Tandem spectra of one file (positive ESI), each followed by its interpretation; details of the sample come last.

{"id": "S1", "precMz": 445.3680, "charge": "1+", "masses": [427.3569, 232.1437, 231.1392, 219.1382, 217.1244, 206.1251, 205.1226, 204.1113, 203.1403, 203.1080, 191.1079, 189.1283, 177.0918, 166.0950, 165.0917, 163.1128, 149.0958, 137.0985, 83.0854], "heights": [9, 3, 6, 4, 5, 4, 17, 6, 4, 12, 6, 3, 14, 15, 100, 8, 17, 4, 4], "ion": ["C29H47O2+ loss of H2O", "", "C15H19O2+", "C14H19O2+", "C14H17O2+", "", "C13H17O2+", "", "", "C13H15O2+", "C12H15O2+", "", "C11H13O2+", "", "C10H13O2+", "C11H15O+", "C10H13O+", "", ""]}
ID: The ion is C29H49O3+. Class: Prenol lipids. Confidence 1.00. RT = 508 s

{"id": "S2", "precMz": 463.3779, "charge": "1+", "masses": [428.3586, 427.3575, 231.1391, 219.1398, 217.1218, 205.1228, 203.1427, 203.1078, 192.1113, 191.1068, 189.0911, 179.1077, 177.0914, 175.1115, 166.0951, 165.0916, 163.1117, 149.0970, 97.1012, 83.0865], "heights": [6, 19, 7, 6, 4, 19, 5, 11, 4, 15, 4, 4, 11, 6, 14, 100, 11, 11, 5, 4], "ion": ["", "C29H47O2+ loss of 2 H2O", "C15H19O2+", "C14H19O2+", "", "C13H17O2+", "C14H19O+", "C13H15O2+", "", "C12H15O2+", "", "", "C11H13O2+", "C12H15O+", "", "C10H13O2+", "C11H15O+", "C10H13O+", "C7H13+", "C6H11+"]}
ID: Likely formula C29H50O4 ([M+H]+, ion C29H51O4+). Class: Prenol lipids. Confidence 0.98. RT = 508 s.
Possible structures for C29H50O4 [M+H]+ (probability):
Cc1c(C)c2c(c(C)c1O)CCC(C)(CCCC(C)CCCC(C)(O)CCCC(C)(C)O)O2, p=0.22
Cc1c(C)c2c(c(C)c1O)CCC(C)(CCCC(C)CC(O)CC(C)CCCC(C)(C)O)O2, p=0.05
CC1=C(C)C(=O)C(CCC(C)(O)CCCC(C)CCCC(C)CCCC(C)CO)=C(C)C1=O, p=0.04
other, p=0.69

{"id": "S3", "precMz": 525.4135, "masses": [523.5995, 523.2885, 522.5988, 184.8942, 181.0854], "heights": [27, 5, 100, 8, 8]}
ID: Unknown. RT = 534 s

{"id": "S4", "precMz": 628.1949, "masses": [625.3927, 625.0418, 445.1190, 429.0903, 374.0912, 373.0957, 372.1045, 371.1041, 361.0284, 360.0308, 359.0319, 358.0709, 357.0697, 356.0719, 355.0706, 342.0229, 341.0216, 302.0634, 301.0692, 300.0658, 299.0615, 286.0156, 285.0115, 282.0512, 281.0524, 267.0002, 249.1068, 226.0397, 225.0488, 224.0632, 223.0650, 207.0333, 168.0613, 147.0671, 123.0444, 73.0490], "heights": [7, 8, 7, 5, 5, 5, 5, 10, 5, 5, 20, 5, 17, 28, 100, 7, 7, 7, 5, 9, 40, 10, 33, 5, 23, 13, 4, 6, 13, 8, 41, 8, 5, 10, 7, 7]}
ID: No annotation. RT = 550 s

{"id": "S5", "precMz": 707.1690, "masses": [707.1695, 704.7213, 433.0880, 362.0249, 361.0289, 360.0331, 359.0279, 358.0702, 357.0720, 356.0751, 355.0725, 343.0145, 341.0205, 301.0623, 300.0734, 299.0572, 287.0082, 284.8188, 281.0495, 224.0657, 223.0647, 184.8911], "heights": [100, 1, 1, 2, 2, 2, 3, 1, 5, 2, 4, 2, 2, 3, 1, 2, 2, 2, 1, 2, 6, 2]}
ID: Not annotated. RT = 579 s

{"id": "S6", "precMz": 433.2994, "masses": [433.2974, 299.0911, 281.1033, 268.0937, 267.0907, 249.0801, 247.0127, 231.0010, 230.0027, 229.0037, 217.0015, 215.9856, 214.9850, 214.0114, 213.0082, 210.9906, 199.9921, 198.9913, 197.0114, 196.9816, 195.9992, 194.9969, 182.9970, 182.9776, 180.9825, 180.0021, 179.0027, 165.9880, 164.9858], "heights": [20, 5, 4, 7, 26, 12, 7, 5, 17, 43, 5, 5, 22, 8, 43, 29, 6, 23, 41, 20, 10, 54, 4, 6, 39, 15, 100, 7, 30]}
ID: Unassigned. RT = 588 s

{"id": "S7", "precMz": 509.5045, "charge": "1+", "masses": [509.5064, 507.3341, 471.7910, 426.8004, 408.7908, 381.8052, 363.7910, 339.1442, 336.8092, 334.8015, 327.3397, 323.1487, 318.7954, 311.3139, 310.3105, 300.3079, 299.3056, 283.2840, 282.2807, 281.2950, 272.2789, 271.2747, 256.2504, 255.2490, 254.2484, 253.2672, 227.2210, 226.2177, 225.2314, 223.0930, 215.0249, 209.0826, 163.0815, 107.0863], "heights": [5, 8, 3, 4, 5, 5, 5, 3, 4, 3, 4, 3, 5, 8, 22, 4, 19, 16, 100, 16, 4, 17, 3, 16, 83, 9, 3, 15, 4, 4, 3, 4, 3, 4], "ion": ["C32H65N2O2+ precursor", "", "", "", "", "", "", "", "", "", "", "", "", "", "C20H40NO+", "", "C18H39N2O+", "", "C18H36NO+", "C18H37N2+", "", "C16H35N2O+", "", "", "C16H32NO+", "", "", "C14H28NO+", "", "", "", "", "", ""]}
ID: Likely formula C32H64N2O2 ([M+H]+, ion C32H65N2O2+). Class: Fatty Acyls. Confidence 0.94. RT = 648 s.
Possible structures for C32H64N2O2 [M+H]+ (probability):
N-[2-(tetradecanoylamino)ethyl]hexadecanamide, CCCCCCCCCCCCCCCC(=O)NCCNC(=O)CCCCCCCCCCCCC, p=0.50
other, p=0.50

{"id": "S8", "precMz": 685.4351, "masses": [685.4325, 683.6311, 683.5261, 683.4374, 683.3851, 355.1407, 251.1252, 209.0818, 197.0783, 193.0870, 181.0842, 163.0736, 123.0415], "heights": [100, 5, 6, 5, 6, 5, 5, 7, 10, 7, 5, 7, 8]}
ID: Unknown. RT = 682 s

{"id": "S9", "precMz": 663.4550, "charge": "1+", "masses": [663.4575, 661.4626, 609.3985, 608.3958, 607.3901, 553.3306, 552.3339, 551.3290, 498.2698, 497.2729, 496.2722, 495.2674, 440.2053, 439.2036, 383.1411, 311.3028, 195.1009], "heights": [20, 5, 10, 14, 53, 6, 24, 80, 3, 13, 31, 100, 8, 39, 8, 5, 3], "ion": ["C42H64O4P+ precursor", "", "", "", "C38H56O4P+ loss of C4H8", "", "", "C34H48O4P+", "", "", "", "C30H40O4P+", "", "C26H32O4P+", "C22H24O4P+", "", ""]}
ID: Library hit: Tris(2,4-di-tert-butylphenyl)phosphate; C42H63O4P; [M+H]+; CC(C)(C)c1ccc(OP(=O)(Oc2ccc(C(C)(C)C)cc2C(C)(C)C)Oc2ccc(C(C)(C)C)cc2C(C)(C)C)c(C(C)(C)C)c1. Compound class: Organic acids and derivatives > Organic phosphoric acids and derivatives. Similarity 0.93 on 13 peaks. RT = 685 s

{"id": "S10", "precMz": 262.1811, "charge": "1+", "masses": [262.1803, 246.1543, 245.1544, 220.1722, 219.1286, 206.1202, 205.1176, 204.1009, 190.0910, 189.0918, 188.1094, 179.1069, 164.1078, 164.0822, 163.0773, 162.1017, 161.0964, 160.0874, 159.0834, 149.0609, 147.0812, 146.0702, 135.0817, 122.0599, 119.0903], "heights": [100, 4, 11, 12, 4, 10, 6, 4, 5, 33, 4, 11, 13, 7, 4, 4, 26, 4, 4, 13, 18, 5, 4, 8, 4], "ion": ["C16H24NO2+ precursor", "", "C16H21O2+ loss of NH3", "", "", "", "", "", "", "C12H13O2+ loss of C4H11N", "", "C11H15O2+ loss of C5H9N", "C10H14NO+ loss of C6H10O", "", "", "", "C11H13O+", "", "", "C9H9O2+", "C10H11O+", "", "C9H11O+", "C7H8NO+", ""]}
ID: The ion is C16H24NO2+. Confidence 1.00. RT = 730 s

{"id": "S11", "precMz": 165.1144, "charge": "1+", "masses": [163.1256, 163.1009, 149.1207, 148.0879, 136.1111, 136.0832, 134.0986, 126.1010, 125.0773, 124.0876, 123.0925, 122.0876, 122.0727, 121.0885, 120.0853, 107.0601, 106.0679, 96.0816, 83.0604], "heights": [5, 11, 4, 26, 7, 5, 5, 5, 8, 100, 16, 7, 7, 12, 6, 18, 8, 6, 16], "ion": ["", "", "", "C8H10N3+ loss of NH3", "", "", "", "", "", "C6H10N3+ loss of C2H3N", "C7H11N2+ loss of CH2N2", "", "C6H8N3+ loss of C2H5N", "", "", "C6H7N2+ loss of C2H6N2", "", "C6H10N+ loss of C2H3N3", "C4H7N2+ loss of C4H6N2"]}
ID: The ion is C8H13N4+. Confidence 1.00. RT = 731 s

{"id": "S12", "precMz": 124.0876, "charge": "1+", "masses": [124.0873, 122.0959, 121.0880, 108.0579, 107.0606, 106.0641, 103.9562, 95.0607, 83.0611, 79.0549, 66.0360, 64.9289, 62.9302], "heights": [100, 13, 9, 4, 21, 7, 3, 3, 28, 3, 3, 3, 4], "ion": ["C6H10N3+ precursor", "", "", "", "C6H7N2+ loss of NH3", "", "", "C5H7N2+ loss of CH3N", "C4H7N2+ loss of C2H3N", "", "", "", ""]}
ID: The ion is C6H10N3+. Class: Diazines. Confidence 1.00. RT = 732 s

{"id": "S13", "precMz": 153.1394, "charge": "1+", "masses": [153.1396, 136.0965, 135.0967, 125.1070, 123.0783, 116.0580, 111.0924, 98.0836, 96.0820], "heights": [100, 2, 2, 13, 3, 4, 8, 3, 10], "ion": ["C9H17N2+ precursor", "", "", "C7H13N2+ loss of C2H4", "", "", "C6H11N2+ loss of C3H6", "", "C6H10N+ loss of C3H7N"]}
ID: The ion is C9H17N2+. Class: Azepanes. Confidence 1.00. RT = 732 s

{"id": "S14", "precMz": 230.1410, "charge": "1+", "masses": [230.1411, 213.1157, 189.1157, 172.0875, 150.9561, 149.0832, 148.0880, 134.9666, 128.9641, 124.0879, 121.0770, 120.9612, 119.9728, 118.9673, 116.9539, 108.0625, 107.0613, 102.9530, 100.9574, 82.0663, 66.0342], "heights": [100, 3, 12, 7, 5, 24, 44, 3, 5, 72, 3, 3, 5, 12, 3, 4, 29, 3, 6, 3, 3], "ion": ["C12H16N5+ precursor", "", "", "C10H10N3+ loss of C2H6N2", "", "C7H9N4+ loss of C5H7N", "C8H10N3+ loss of C4H6N2", "", "", "C6H10N3+", "C7H9N2+", "", "", "", "", "", "C6H7N2+", "", "", "C5H8N+", "C4H4N+"]}
ID: The ion is C12H16N5+. Class: Diazines. Confidence 1.00. RT = 736 s

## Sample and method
Source: Acinonyx jubatus
Mass spectrometer: maXis
Run details: treatment: diet change to new meat diet; time: DAY 4; health: healthy; material: feces; method: C18 positive ESI maXis
Study: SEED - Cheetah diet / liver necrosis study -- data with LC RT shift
